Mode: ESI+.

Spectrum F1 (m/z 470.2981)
84.0800; 44 (C5H10N+) / 86.0964; 272 (C5H12N+) / 98.0614; 31 (C5H8NO+) / 110.0708; 56 (C5H8N3+) / 127.0865; 120 (C6H11N2O+) / 129.1026; 32 (C6H13N2O+) / 130.0496; 149 (C5H8NO3+) / 147.0768; 299 (C5H11N2O3+) / 155.0815; 144 (C7H11N2O2+) / 169.1340; 180 (C9H17N2O+) / 183.1500; 374 (C10H19N2O+) / 184.1541; 41 / 197.1278; 82 (C10H17N2O2+) / 211.1444; 337 (C11H19N2O2+) / 212.1471; 45 / 244.1301; 37 (C10H18N3O4+) / 254.1511; 65 / 260.1618; 127 / 268.1681; 68 (C13H22N3O3+) / 302.1727; 232 (C13H24N3O5+) / 324.2286; 108 (C17H30N3O3+) / 339.2408; 199 (C17H31N4O3+) / 357.2139; 515 / 358.2181; 74 / 359.1933; 92 / 367.2349; 133 (C18H31N4O4+) / 468.2811; 62 / 470.2981; 1000 (precursor)
Call: Ion C22H40N5O6+, likely [M+H]+ of C22H39N5O6; structure open. RT 136 s.

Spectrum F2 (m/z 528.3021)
86.0951; 134 (C5H12N+) / 110.0723; 77 (C5H8N3+) / 147.1179; 52 (C11H15+) / 171.1123; 78 (C8H15N2O2+) / 181.0979; 57 (C9H13N2O2+) / 183.1496; 469 (C10H19N2O+) / 199.1077; 51 (C9H15N2O3+) / 211.1442; 221 (C11H19N2O2+) / 213.1177; 59 (C5H17N4O5+) / 215.1389; 58 (C10H19N2O3+) / 217.1179; 915 (C9H17N2O4+) / 218.1230; 85 / 244.1301; 205 (C10H18N3O4+) / 251.1479; 54 / 265.1540; 294 (C14H21N2O3+) / 266.1602; 101 / 268.1618; 81 (C8H22N5O5+) / 312.1909; 1000 (C15H26N3O4+) / 313.1945; 148 / 318.1181; 67 (C13H20NO8+) / 318.1659; 577 (C13H24N3O6+) / 319.1607; 53 (C12H23N4O6+) / 341.2180; 389 / 342.2227; 80 / 510.2938; 73 (C24H40N5O7+ (H2O lost)) / 525.3346; 228 / 526.3322; 91 / 528.3007; 763 (precursor)
Call: Ion C24H42N5O8+, likely [M+H]+ of C24H41N5O8; structure open. RT 102 s.
Possible structures for C24H41N5O8 [M+H]+ (probability): CCC(C)C(NC(=O)C1CCCN1)C(=O)NC(C(=O)N1CCCC1C(=O)NC(C(=O)O)C(C)O)C(C)O (in silico) (8%); CC(C)CC(NC(=O)C1CCCN1)C(=O)NC(C(=O)N1CCCC1C(=O)NC(C(=O)O)C(C)O)C(C)O (in silico) (5%); something else (87%)

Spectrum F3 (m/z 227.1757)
86.0954; 482 (C5H12N+) / 87.0997; 26 / 98.0939; 26 / 99.0063; 12 / 112.0614; 14 / 114.0413; 12 / 114.0900; 121 (C6H12NO+) / 115.0926; 10 / 118.0566; 10 / 133.0437; 15 / 139.0970; 11 / 141.1046; 13 / 154.1575; 93 (C10H20N+ (C2H3NO2 lost)) / 155.1629; 17 / 160.0650; 10 / 171.1142; 13 / 180.0781; 13 / 181.0993; 20 / 181.8547; 10 / 182.1532; 222 (C11H20NO+ (CH3NO lost)) / 183.0865; 17 / 183.1609; 29 / 184.1084; 15 / 185.1220; 10 / 199.1827; 181 / 200.0810; 10 / 227.1763; 1000 (precursor)
Call: Ion C12H23N2O2+, likely [M+H]+ of C12H22N2O2; structure open. RT 170 s.
Possible structures for C12H22N2O2 [M+H]+ (probability): Cyclo(L-leucyl-leucyl), CC(C)CC1NC(=O)C(CC(C)C)NC1=O (51%); Cyclo-(Leu-Ile), CCC(C)C1N=C(O)C(CC(C)C)N=C1O (4%); something else (45%)

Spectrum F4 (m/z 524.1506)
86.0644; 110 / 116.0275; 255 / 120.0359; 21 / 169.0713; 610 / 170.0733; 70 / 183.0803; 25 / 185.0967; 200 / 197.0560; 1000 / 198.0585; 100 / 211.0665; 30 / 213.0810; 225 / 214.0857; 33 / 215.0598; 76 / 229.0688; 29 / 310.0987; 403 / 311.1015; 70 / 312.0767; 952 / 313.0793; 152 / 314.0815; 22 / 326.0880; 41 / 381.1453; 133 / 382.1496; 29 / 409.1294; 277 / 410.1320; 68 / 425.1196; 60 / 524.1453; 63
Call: Unknown. RT 154 s.

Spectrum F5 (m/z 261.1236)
84.0802; 117 (C5H10N+) / 86.0960; 522 (C5H12N+) / 98.0606; 76 (C5H8NO+) / 107.0483; 220 (C7H7O+) / 112.0849; 57 / 113.0710; 140 (C5H9N2O+) / 116.0704; 394 (C5H10NO2+) / 120.0804; 744 (C8H10N+) / 121.0824; 79 / 126.0550; 61 (C6H8NO2+) / 129.1002; 65 / 130.0460; 61 / 136.0746; 716 (C8H10NO+) / 147.0441; 80 (C9H7O2+) / 154.0757; 123 / 155.0786; 148 / 157.1317; 542 / 158.0879; 71 / 164.0718; 61 (C9H10NO2+ (C5H7NO lost)) / 170.0589; 58 (C11H8NO+ (C3H9NO2 lost)) / 171.1176; 64 (C13H15+ (CH2N2O3 lost)) / 185.1297; 96 / 233.1303; 72 (C13H17N2O2+ (CO lost)) / 242.1163; 65 / 244.1651; 567 / 245.0942; 103 (C13H13N2O3+ (CH4 lost)) / 252.1463; 57 / 261.1227; 1000 (precursor)
Call: cyclo(tyrosyl-prolyl), O=C1NC(Cc2ccc(O)cc2)C(=O)N2CCCC12 or a close isomer (C14H16N2O3, [M+H]+). RT 105 s.
Possible structures for C14H16N2O3 [M+H]+ (probability): cyclo(tyrosyl-prolyl), O=C1NC(Cc2ccc(O)cc2)C(=O)N2CCCC12 (47%); O=C1NC2CCCN(C2=O)C1Cc1ccc(O)cc1 (5%); something else (48%)

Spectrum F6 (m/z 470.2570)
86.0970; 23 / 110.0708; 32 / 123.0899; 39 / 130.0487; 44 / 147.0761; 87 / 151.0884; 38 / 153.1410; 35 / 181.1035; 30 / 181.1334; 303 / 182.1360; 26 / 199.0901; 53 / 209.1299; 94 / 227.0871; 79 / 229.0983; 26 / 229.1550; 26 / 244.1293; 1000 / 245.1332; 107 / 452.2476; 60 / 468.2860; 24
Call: Not annotated. RT 115 s.

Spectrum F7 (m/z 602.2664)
86.0959; 131 (C5H12N+) / 116.0709; 525 (C5H10NO2+) / 120.0806; 365 (C8H10N+) / 136.0758; 131 (C8H10NO+) / 160.0511; 122 (C8H6N3O+) / 167.0828; 382 (C8H11N2O2+) / 183.1510; 116 (C10H19N2O+) / 217.1344; 1000 (C13H17N2O+) / 218.1375; 108 / 229.1562; 146 / 230.1120; 108 (C9H16N3O4+) / 245.1296; 527 / 246.1326; 134 / 263.1382; 149 (C14H19N2O3+) / 265.1529; 63 / 273.1352; 68 / 274.1395; 64 / 329.1823; 99 / 330.1703; 69 / 340.1336; 764 / 341.1342; 128 / 360.1924; 846 / 361.1948; 208 / 459.2078; 456 / 460.2113; 110 / 487.2007; 268 / 488.2033; 81 / 602.2626; 81 (precursor)
Call: Ion C29H40N5O7S+, likely [M+H]+ of C29H39N5O7S; structure open. Class: Polypeptides. RT 169 s.
Possible structures for C29H39N5O7S [M+H]+ (probability): CSCCC(NC(=O)C1CCC(=O)N1)C(=O)N1CCCC1C(=O)NC(Cc1ccccc1)C(=O)N1CCCC1C(=O)O (in silico) (21%); something else (79%)

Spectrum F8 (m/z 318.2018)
84.0455; 35 / 84.0804; 77 (C5H10N+) / 86.0967; 451 (C5H12N+) / 87.0980; 44 / 110.0700; 38 / 118.0853; 44 (C5H12NO2+) / 119.0494; 29 / 120.0799; 31 / 125.0697; 27 / 128.1072; 34 / 129.1022; 33 / 130.0635; 63 (C9H8N+) / 136.0751; 53 (C8H10NO+) / 147.1131; 32 / 148.0532; 25 / 153.0675; 30 / 159.0917; 26 / 159.1155; 27 / 173.0860; 26 / 173.1285; 1000 (C8H17N2O2+) / 174.1305; 70 / 199.1796; 34 / 201.1234; 277 (C9H17N2O3+) / 202.1243; 61 / 203.1361; 28 / 231.1694; 71 (C11H23N2O3+ (C3H5NO2 lost)) / 253.1657; 48 / 286.1646; 46
Call: Ion C14H28N3O5+, likely [M+H]+ of C14H27N3O5; structure open. RT 124 s.
Possible structures for C14H27N3O5 [M+H]+ (probability): Ser-Leu-Val, CC(C)CC(NC(=O)C(N)CO)C(=O)NC(C(=O)O)C(C)C (19%); Ser-Ile-Val, CCC(C)C(NC(=O)C(N)CO)C(=O)NC(C(=O)O)C(C)C (11%); something else (70%)

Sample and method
Organism listed for the study: Escherichia coli
Acquired on: maXis 4G
Medium: tryptic soy broth
Material: culture supernatant
Extract: solid-phase extraction, methanol eluate
Project: AMG Bloom Attack
Keywords: bacteria, cultures, bloom
Accession: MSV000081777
